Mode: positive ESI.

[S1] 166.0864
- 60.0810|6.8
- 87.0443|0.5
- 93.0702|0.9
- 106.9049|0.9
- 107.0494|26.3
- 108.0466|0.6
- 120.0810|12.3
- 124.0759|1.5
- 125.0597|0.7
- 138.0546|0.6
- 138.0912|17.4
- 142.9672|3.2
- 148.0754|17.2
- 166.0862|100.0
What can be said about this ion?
The ion is C9H12NO2+. tR 2.4 min.

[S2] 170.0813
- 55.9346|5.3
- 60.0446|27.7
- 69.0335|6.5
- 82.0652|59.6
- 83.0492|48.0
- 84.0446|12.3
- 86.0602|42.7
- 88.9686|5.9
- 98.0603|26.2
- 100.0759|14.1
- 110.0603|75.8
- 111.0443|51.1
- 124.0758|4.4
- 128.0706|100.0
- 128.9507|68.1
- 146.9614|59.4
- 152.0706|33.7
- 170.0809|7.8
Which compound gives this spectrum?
The ion is C8H12NO3+. tR 2.3 min.

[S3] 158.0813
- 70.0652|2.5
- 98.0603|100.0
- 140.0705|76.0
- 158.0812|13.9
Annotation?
Ion C7H12NO3+, likely [M+H]+ of C7H11NO3; structure open. tR 2.4 min.
Ranked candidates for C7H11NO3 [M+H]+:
  2-oxo-1-pyrrolidinepropionate, O=C(O)CCN1CCCC1=O, p=17%
  3-[methyl(prop-2-enyl)amino]-3-oxopropanoic acid, C=CCN(C)C(=O)CC(=O)O, p=6%
  N-(1,5-dioxopentan-2-yl)acetamide, CC(=O)NC(C=O)CCC=O, p=4%
  none of these, p=73%

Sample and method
Organism listed for the study: Cyanobacteria
Acquired on: Q Exactive
Study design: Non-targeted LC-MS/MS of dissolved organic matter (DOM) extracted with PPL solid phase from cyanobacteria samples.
Preparation in this study: DOM extracted on PPL solid-phase cartridges; LC-MS/MS on a Q Exactive.
Material: dissolved organic matter PPL extract
Extract: PPL solid phase extraction
Data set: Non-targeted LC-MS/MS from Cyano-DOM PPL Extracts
